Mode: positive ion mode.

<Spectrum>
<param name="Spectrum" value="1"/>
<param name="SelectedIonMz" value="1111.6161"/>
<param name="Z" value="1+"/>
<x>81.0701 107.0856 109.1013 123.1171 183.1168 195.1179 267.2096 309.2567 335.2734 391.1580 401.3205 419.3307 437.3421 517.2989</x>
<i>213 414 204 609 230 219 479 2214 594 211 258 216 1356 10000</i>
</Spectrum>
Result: Not annotated. Eluted at 18.1 min.

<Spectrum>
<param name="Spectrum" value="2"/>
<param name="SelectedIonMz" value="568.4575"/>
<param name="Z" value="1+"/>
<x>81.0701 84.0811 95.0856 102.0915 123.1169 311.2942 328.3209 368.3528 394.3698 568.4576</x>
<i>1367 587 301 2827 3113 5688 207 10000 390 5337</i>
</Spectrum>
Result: The ion is C33H62NO6+. Likely class: Fatty Acyls. Eluted at 18.2 min.
Peaks: 568.4576 precursor | 368.3528 C23H46NO2+ | 311.2942 C20H39O2+ | 123.1169 C9H15+ | 102.0915 C5H12NO+ | 84.0811 C5H10N+ | 81.0701 C6H9+

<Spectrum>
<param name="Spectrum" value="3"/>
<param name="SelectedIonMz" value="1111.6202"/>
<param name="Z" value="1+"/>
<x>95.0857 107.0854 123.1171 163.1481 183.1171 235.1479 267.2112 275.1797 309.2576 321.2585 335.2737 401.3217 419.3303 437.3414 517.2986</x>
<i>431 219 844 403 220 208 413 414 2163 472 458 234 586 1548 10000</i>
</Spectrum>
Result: Not annotated. Eluted at 18.1 min.

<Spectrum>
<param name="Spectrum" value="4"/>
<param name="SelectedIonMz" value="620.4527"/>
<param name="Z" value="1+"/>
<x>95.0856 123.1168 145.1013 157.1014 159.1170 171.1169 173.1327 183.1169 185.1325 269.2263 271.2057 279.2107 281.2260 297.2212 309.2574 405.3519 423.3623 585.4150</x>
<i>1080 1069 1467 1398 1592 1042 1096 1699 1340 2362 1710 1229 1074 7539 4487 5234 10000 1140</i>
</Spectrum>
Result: Likely formula C36H58O7 ([M+NH4]+, ion C36H62NO7+). Eluted at 18.3 min.
Peaks: 585.4150 C36H57O6+ loss of H2O + NH3 | 423.3623 C30H47O+ | 309.2574 C23H33+ | 297.2212 C21H29O+ | 281.2260 C21H29+ | 279.2107 C21H27+ | 271.2057 C19H27O+ | 269.2263 C20H29+ | 185.1325 C14H17+ | 183.1169 C14H15+ | 173.1327 C13H17+ | 171.1169 C13H15+ | 159.1170 C12H15+ | 157.1014 C12H13+ | 145.1013 C11H13+ | 123.1168 C9H15+ | 95.0856 C7H11+

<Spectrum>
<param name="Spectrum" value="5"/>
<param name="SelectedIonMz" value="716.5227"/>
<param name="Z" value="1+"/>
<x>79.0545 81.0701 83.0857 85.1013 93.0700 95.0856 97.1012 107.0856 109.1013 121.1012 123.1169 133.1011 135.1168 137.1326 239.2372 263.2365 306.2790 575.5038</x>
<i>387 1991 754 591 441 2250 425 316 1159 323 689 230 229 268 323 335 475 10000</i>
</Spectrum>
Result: Fragments are those of a phosphatidylethanolamine. Mass fits PE 34:2, C39H74NO8P, as [M+H]+. Eluted at 18.4 min.
Peaks: 575.5038 C37H67O4+ | 306.2790 C20H36NO+ | 123.1169 C9H15+ | 109.1013 C8H13+ | 97.1012 C7H13+ | 95.0856 C7H11+ | 93.0700 C7H9+ | 85.1013 C6H13+ | 83.0857 C6H11+ | 81.0701 C6H9+

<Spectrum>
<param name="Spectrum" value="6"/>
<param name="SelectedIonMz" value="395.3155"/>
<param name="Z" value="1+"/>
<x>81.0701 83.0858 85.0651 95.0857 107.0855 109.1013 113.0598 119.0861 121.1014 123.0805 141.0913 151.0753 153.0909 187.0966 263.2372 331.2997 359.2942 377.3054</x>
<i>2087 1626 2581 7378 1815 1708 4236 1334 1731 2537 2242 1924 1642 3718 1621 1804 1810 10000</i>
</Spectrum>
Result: The ion is C24H43O4+. Eluted at 18.4 min.
Peaks: 377.3054 C24H41O3+ loss of H2O | 359.2942 C24H39O2+ loss of 2 H2O | 331.2997 C23H39O+ loss of CH2O2 + H2O | 263.2372 C18H31O+ | 187.0966 C9H15O4+ | 153.0909 C9H13O2+ | 151.0753 C9H11O2+ | 141.0913 C8H13O2+ | 123.0805 C8H11O+ | 121.1014 C9H13+ | 119.0861 C9H11+ | 113.0598 C6H9O2+ | 109.1013 C8H13+ | 107.0855 C8H11+ | 95.0857 C7H11+ | 85.0651 C5H9O+ | 83.0858 C6H11+ | 81.0701 C6H9+

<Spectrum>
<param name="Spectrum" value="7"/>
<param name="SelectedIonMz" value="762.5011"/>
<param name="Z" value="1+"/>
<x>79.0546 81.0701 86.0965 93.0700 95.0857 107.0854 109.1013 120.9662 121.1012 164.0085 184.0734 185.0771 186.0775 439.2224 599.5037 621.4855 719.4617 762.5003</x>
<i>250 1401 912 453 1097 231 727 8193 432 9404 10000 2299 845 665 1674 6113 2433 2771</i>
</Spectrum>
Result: The ion is C41H74NNaO8P+. Eluted at 18.5 min.
Peaks: 762.5003 precursor | 719.4617 C39H69NaO8P+ loss of C2H5N | 621.4855 C39H66NaO4+ | 439.2224 C21H37NaO6P+ | 164.0085 C2H8NNaO4P+ | 121.1012 C9H13+ | 109.1013 C8H13+ | 95.0857 C7H11+ | 93.0700 C7H9+ | 86.0965 C5H12N+ | 81.0701 C6H9+

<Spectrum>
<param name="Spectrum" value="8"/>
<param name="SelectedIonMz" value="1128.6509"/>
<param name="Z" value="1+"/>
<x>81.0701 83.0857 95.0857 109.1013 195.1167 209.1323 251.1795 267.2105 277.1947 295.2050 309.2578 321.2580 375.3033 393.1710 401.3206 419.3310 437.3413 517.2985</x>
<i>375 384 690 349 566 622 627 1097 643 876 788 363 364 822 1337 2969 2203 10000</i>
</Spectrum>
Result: Not annotated. Eluted at 17.9 min.

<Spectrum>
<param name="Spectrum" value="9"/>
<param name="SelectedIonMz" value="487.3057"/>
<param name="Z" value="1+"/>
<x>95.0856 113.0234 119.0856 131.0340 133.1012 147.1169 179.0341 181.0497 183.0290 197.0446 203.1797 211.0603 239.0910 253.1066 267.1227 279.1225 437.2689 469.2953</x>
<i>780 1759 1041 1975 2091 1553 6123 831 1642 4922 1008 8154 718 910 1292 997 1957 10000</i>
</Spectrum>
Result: The ion is C29H43O6+. Eluted at 18.2 min.
Peaks: 469.2953 C29H41O5+ loss of H2O | 437.2689 C28H37O4+ loss of CH6O2 | 279.1225 C15H19O5+ | 267.1227 C14H19O5+ | 253.1066 C13H17O5+ | 239.0910 C12H15O5+ | 211.0603 C10H11O5+ | 203.1797 C15H23+ | 197.0446 C9H9O5+ | 183.0290 C8H7O5+ | 181.0497 C9H9O4+ | 179.0341 C9H7O4+ | 147.1169 C11H15+ | 133.1012 C10H13+ | 131.0340 C5H7O4+ | 119.0856 C9H11+ | 113.0234 C5H5O3+ | 95.0856 C7H11+

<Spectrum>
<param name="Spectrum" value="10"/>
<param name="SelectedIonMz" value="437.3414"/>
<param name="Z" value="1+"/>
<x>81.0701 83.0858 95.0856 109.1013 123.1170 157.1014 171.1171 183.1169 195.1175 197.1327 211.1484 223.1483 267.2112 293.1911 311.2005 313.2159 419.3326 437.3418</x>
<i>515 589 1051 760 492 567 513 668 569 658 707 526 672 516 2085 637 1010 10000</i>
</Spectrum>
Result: The ion is C30H45O2+. Eluted at 18.3 min.
Peaks: 437.3418 precursor | 419.3326 C30H43O+ loss of H2O | 313.2159 C21H29O2+ | 311.2005 C21H27O2+ | 293.1911 C21H25O+ | 267.2112 C20H27+ | 223.1483 C17H19+ | 211.1484 C16H19+ | 197.1327 C15H17+ | 195.1175 C15H15+ | 183.1169 C14H15+ | 171.1171 C13H15+ | 157.1014 C12H13+ | 123.1170 C9H15+ | 109.1013 C8H13+ | 95.0856 C7H11+ | 83.0858 C6H11+ | 81.0701 C6H9+

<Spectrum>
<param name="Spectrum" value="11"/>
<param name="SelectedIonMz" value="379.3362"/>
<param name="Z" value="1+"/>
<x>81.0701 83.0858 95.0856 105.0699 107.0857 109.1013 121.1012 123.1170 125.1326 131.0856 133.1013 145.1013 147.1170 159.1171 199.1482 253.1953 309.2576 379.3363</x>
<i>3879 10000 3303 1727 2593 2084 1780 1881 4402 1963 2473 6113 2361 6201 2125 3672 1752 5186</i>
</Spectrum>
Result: The ion is C28H43+. Eluted at 18.1 min.
Possible structures (probability): Ergosterol, CC(C)C(C)C=CC(C)C1CCC2C3=CC=C4CC(O)CCC4(C)C3CCC21C as [M+H-H2O]+, p=0.26 | CC(C)C(C)C=CC(C)C1CCC2C3C(O)C=C4CC(O)CCC4(C)C3CCC12C as [M+H-2H2O]+, p=0.08 | CC1=C(C=CC2=CCCC3(C)C2CCC3C(C)C=CC(C)C(C)C)CC(O)CC1 as [M+H-H2O]+, p=0.04 | ergosta-7,22-diene-3beta,6beta-diol, CC(C)C(C)C=CC(C)C1CCC2C3=CC(O)C4CC(O)CCC4(C)C3CCC21C as [M+H-2H2O]+, p=0.03 | other, p=0.59
Peaks: 379.3363 precursor | 309.2576 C23H33+ loss of C5H10 | 253.1953 C19H25+ | 199.1482 C15H19+ | 159.1171 C12H15+ | 147.1170 C11H15+ | 145.1013 C11H13+ | 133.1013 C10H13+ | 131.0856 C10H11+ | 125.1326 C9H17+ | 123.1170 C9H15+ | 121.1012 C9H13+ | 109.1013 C8H13+ | 107.0857 C8H11+ | 105.0699 C8H9+ | 95.0856 C7H11+ | 83.0858 C6H11+ | 81.0701 C6H9+

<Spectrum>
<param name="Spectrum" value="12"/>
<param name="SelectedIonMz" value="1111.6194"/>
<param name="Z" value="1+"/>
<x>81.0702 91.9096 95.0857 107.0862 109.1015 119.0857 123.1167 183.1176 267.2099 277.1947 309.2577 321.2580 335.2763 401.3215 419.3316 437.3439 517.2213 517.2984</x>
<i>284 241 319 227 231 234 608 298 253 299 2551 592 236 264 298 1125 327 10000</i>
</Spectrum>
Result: Unassigned. Eluted at 18.2 min.

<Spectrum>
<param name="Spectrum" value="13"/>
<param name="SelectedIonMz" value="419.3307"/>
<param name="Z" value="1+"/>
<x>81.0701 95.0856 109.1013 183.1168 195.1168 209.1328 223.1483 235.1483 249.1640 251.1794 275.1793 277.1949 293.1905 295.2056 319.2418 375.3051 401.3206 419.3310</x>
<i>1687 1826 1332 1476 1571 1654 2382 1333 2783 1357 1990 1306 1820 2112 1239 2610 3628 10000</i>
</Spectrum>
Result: The ion is C30H43O+. Eluted at 18.0 min.
Peaks: 419.3310 precursor | 401.3206 C30H41+ loss of H2O | 375.3051 C28H39+ loss of C2H4O | 319.2418 C24H31+ | 295.2056 C21H27O+ | 293.1905 C21H25O+ | 277.1949 C21H25+ | 275.1793 C21H23+ | 251.1794 C19H23+ | 249.1640 C19H21+ | 235.1483 C18H19+ | 223.1483 C17H19+ | 209.1328 C16H17+ | 195.1168 C15H15+ | 183.1168 C14H15+ | 109.1013 C8H13+ | 95.0856 C7H11+ | 81.0701 C6H9+

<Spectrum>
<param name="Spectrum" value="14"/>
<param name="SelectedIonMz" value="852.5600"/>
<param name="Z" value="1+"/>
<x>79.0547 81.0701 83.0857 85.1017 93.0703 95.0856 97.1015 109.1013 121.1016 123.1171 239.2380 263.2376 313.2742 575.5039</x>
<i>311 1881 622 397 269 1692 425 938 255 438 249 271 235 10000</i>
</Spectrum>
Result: Fragments are those of a phosphatidylinositol. Mass fits PI 34:2, C43H79O13P, as [M+NH4]+. Only the total of carbons and double bonds is known. Eluted at 18.2 min.
Peaks: 575.5039 C37H67O4+ | 123.1171 C9H15+ | 109.1013 C8H13+ | 97.1015 C7H13+ | 95.0856 C7H11+ | 83.0857 C6H11+ | 81.0701 C6H9+

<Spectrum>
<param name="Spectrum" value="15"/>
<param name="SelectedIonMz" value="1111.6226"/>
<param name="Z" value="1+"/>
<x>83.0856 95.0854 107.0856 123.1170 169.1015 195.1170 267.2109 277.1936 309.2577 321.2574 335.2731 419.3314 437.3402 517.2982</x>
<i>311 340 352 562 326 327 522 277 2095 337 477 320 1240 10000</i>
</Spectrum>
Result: Not annotated. Eluted at 17.9 min.

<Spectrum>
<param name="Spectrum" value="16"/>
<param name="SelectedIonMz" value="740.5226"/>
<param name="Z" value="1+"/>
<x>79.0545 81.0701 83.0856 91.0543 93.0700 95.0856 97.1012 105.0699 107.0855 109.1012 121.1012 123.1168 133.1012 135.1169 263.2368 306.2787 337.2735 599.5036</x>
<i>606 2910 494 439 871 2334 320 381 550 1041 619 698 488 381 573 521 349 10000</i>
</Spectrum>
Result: Level 3: PE 36:4 | C41H74NO8P | [M+H]+. Eluted at 18.1 min.
Peaks: 599.5036 C39H67O4+ | 306.2787 C20H36NO+ | 263.2368 C18H31O+ | 133.1012 C10H13+ | 123.1168 C9H15+ | 121.1012 C9H13+ | 109.1012 C8H13+ | 107.0855 C8H11+ | 95.0856 C7H11+ | 93.0700 C7H9+ | 91.0543 C7H7+ | 83.0856 C6H11+ | 81.0701 C6H9+ | 79.0545 C6H7+

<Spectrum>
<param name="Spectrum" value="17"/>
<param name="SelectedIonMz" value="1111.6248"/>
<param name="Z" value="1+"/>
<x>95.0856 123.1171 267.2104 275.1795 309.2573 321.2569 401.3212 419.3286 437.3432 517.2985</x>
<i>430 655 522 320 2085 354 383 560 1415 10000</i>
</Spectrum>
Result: Not annotated. Eluted at 18.0 min.

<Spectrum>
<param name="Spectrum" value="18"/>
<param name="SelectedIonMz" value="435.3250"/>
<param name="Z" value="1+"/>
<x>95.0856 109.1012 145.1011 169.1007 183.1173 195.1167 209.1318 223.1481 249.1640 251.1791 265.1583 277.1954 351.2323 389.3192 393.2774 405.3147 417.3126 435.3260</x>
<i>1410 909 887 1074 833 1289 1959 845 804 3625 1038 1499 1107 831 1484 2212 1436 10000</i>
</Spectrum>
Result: The ion is C30H43O2+. Eluted at 18.4 min.
Peaks: 435.3260 precursor | 405.3147 C29H41O+ loss of CH2O | 389.3192 C29H41+ loss of CH2O2 | 351.2323 C24H31O2+ loss of C6H12 | 277.1954 C21H25+ | 265.1583 C19H21O+ | 251.1791 C19H23+ | 249.1640 C19H21+ | 223.1481 C17H19+ | 209.1318 C16H17+ | 195.1167 C15H15+ | 183.1173 C14H15+ | 169.1007 C13H13+ | 145.1011 C11H13+ | 109.1012 C8H13+ | 95.0856 C7H11+

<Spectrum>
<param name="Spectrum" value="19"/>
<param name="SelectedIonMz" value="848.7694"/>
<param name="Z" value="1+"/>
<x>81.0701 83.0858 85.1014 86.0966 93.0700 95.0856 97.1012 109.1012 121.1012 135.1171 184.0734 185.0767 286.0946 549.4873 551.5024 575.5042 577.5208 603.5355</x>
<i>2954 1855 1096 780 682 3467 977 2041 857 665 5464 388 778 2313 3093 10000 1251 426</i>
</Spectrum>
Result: Lipid: TG 50:2 (C53H98O6, [M+NH4]+). Eluted at 18.4 min.
Peaks: 603.5355 C39H71O4+ | 577.5208 C37H69O4+ | 575.5042 C37H67O4+ | 551.5024 C35H67O4+ | 549.4873 C35H65O4+ | 135.1171 C10H15+ | 121.1012 C9H13+ | 109.1012 C8H13+ | 97.1012 C7H13+ | 95.0856 C7H11+ | 93.0700 C7H9+ | 85.1014 C6H13+ | 83.0858 C6H11+ | 81.0701 C6H9+

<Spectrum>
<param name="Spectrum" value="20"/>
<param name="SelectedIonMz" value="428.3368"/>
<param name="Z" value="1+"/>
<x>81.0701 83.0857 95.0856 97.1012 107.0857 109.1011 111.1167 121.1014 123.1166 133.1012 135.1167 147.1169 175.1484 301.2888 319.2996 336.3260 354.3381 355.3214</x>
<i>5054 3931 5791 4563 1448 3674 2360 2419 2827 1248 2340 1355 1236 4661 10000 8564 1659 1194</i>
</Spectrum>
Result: The ion is C24H46NO5+. Eluted at 18.5 min.
Peaks: 355.3214 C22H43O3+ loss of C2H3NO2 | 354.3381 C22H44NO2+ loss of C2H2O3 | 336.3260 C22H42NO+ loss of C2H4O4 | 319.2996 C22H39O+ | 301.2888 C22H37+ | 175.1484 C13H19+ | 147.1169 C11H15+ | 135.1167 C10H15+ | 133.1012 C10H13+ | 123.1166 C9H15+ | 121.1014 C9H13+ | 111.1167 C8H15+ | 109.1011 C8H13+ | 107.0857 C8H11+ | 97.1012 C7H13+ | 95.0856 C7H11+ | 83.0857 C6H11+ | 81.0701 C6H9+

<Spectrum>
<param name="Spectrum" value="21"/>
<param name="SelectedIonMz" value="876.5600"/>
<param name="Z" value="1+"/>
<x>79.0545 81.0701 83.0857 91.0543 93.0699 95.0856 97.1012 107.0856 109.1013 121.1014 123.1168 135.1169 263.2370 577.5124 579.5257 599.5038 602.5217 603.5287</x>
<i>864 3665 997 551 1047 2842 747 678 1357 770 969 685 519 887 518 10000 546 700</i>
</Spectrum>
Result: Level 3: PI 36:4 | C45H79O13P | [M+NH4]+. Eluted at 18.5 min.
Peaks: 599.5038 C39H67O4+ | 263.2370 C18H31O+ | 135.1169 C10H15+ | 123.1168 C9H15+ | 121.1014 C9H13+ | 109.1013 C8H13+ | 107.0856 C8H11+ | 97.1012 C7H13+ | 95.0856 C7H11+ | 93.0699 C7H9+ | 91.0543 C7H7+ | 83.0857 C6H11+ | 81.0701 C6H9+ | 79.0545 C6H7+

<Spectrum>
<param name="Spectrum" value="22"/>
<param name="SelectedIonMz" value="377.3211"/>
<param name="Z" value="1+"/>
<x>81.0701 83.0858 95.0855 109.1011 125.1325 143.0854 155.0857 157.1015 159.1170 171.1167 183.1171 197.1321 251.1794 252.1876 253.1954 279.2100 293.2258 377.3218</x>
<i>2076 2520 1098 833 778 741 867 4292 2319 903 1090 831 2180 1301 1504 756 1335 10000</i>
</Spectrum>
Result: The ion is C28H41+. Eluted at 18.3 min.
Possible structures (probability): CC(C)C(C)C=CC(C)C1CCC2C3=CC=C4C=CCCC4(C)C3=CCC21C as [M+H]+, p=0.10 | 1alpha-hydroxyvitamin D2, C=C1C(=CC=C2CCCC3(C)C2CCC3C(C)C=CC(C)C(C)C)CC(O)CC1O as [M+H-2H2O]+, p=0.03 | other, p=0.87
Peaks: 377.3218 precursor | 293.2258 C22H29+ loss of C6H12 | 279.2100 C21H27+ loss of C7H14 | 253.1954 C19H25+ | 252.1876 C19H24+• | 251.1794 C19H23+ | 197.1321 C15H17+ | 183.1171 C14H15+ | 171.1167 C13H15+ | 159.1170 C12H15+ | 157.1015 C12H13+ | 155.0857 C12H11+ | 143.0854 C11H11+ | 125.1325 C9H17+ | 109.1011 C8H13+ | 95.0855 C7H11+ | 83.0858 C6H11+ | 81.0701 C6H9+

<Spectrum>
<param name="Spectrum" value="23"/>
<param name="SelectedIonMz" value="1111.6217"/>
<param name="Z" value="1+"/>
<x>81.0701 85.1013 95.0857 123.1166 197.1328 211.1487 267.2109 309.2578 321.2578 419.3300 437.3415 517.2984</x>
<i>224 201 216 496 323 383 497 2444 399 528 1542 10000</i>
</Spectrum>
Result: Unknown. Eluted at 18.0 min.

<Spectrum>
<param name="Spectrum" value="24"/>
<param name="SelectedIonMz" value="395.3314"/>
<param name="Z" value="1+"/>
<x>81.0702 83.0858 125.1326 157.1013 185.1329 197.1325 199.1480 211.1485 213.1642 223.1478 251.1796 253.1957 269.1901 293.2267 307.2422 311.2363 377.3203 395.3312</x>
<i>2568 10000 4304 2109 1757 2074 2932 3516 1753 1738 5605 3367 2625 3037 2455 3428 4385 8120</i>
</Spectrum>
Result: The ion is C28H43O+. Eluted at 18.3 min.
Possible structures for C28H42O [M+H]+ (probability): CC(C)C(C)C=CC(C)C1CC=C2C3=C(CCC21C)C1(C)CCC(O)CC1=CC3, p=0.10 | other, p=0.90
Peaks: 395.3312 precursor | 377.3203 C28H41+ loss of H2O | 311.2363 C22H31O+ loss of C6H12 | 307.2422 C23H31+ loss of C5H12O | 293.2267 C22H29+ | 269.1901 C19H25O+ | 253.1957 C19H25+ | 251.1796 C19H23+ | 223.1478 C17H19+ | 213.1642 C16H21+ | 211.1485 C16H19+ | 199.1480 C15H19+ | 197.1325 C15H17+ | 185.1329 C14H17+ | 157.1013 C12H13+ | 125.1326 C9H17+ | 83.0858 C6H11+ | 81.0702 C6H9+

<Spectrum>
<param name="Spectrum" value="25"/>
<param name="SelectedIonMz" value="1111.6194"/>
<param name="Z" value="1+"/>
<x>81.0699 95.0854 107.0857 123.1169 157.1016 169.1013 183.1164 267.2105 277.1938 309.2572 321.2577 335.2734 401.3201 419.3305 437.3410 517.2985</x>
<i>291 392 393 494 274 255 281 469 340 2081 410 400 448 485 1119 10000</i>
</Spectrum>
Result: Not annotated. Eluted at 17.9 min.

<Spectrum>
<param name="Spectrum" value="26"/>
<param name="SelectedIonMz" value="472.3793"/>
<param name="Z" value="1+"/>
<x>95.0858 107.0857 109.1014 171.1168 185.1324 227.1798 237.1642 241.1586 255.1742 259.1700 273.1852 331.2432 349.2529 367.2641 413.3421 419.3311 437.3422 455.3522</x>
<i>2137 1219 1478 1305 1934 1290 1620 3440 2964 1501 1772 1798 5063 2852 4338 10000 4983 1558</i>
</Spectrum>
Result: The ion is C30H50NO3+. Eluted at 18.3 min.
Peaks: 455.3522 C30H47O3+ loss of NH3 | 437.3422 C30H45O2+ loss of H2O + NH3 | 419.3311 C30H43O+ loss of 2 H2O + NH3 | 413.3421 C28H45O2+ loss of C2H5NO | 273.1852 C18H25O2+ | 259.1700 C17H23O2+ | 255.1742 C18H23O+ | 241.1586 C17H21O+ | 237.1642 C18H21+ | 227.1798 C17H23+ | 185.1324 C14H17+ | 171.1168 C13H15+ | 109.1014 C8H13+ | 107.0857 C8H11+ | 95.0858 C7H11+

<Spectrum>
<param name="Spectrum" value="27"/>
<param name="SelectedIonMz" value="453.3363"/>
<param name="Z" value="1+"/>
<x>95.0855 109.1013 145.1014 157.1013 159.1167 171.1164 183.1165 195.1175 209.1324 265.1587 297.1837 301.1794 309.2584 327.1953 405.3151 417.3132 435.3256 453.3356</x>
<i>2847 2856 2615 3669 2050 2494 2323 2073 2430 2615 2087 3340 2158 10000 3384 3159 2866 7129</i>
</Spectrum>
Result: The ion is C30H45O3+. Likely class: Steroids and steroid derivatives. Eluted at 18.4 min.
Peaks: 453.3356 precursor | 435.3256 C30H43O2+ loss of H2O | 405.3151 C29H41O+ loss of CH4O2 | 327.1953 C21H27O3+ | 309.2584 C23H33+ | 301.1794 C19H25O3+ | 265.1587 C19H21O+ | 209.1324 C16H17+ | 195.1175 C15H15+ | 183.1165 C14H15+ | 171.1164 C13H15+ | 159.1167 C12H15+ | 157.1013 C12H13+ | 145.1014 C11H13+ | 109.1013 C8H13+ | 95.0855 C7H11+

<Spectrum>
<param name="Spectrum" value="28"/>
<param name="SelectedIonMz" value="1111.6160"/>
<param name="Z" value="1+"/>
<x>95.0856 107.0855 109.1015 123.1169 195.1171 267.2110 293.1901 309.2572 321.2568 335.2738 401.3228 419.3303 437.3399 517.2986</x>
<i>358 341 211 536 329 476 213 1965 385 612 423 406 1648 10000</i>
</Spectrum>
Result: Not annotated. Eluted at 18.0 min.

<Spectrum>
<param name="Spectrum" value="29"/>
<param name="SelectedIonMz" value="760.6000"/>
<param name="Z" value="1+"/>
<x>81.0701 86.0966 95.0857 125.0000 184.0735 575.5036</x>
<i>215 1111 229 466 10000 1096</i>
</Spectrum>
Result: Unassigned. Eluted at 17.9 min.

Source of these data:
Organism or sample type: Fusarium culmorum
Instrument: Q-Exactive
Preparation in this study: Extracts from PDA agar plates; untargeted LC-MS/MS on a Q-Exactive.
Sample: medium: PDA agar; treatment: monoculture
Project: Fusarium - Serratia Interaction
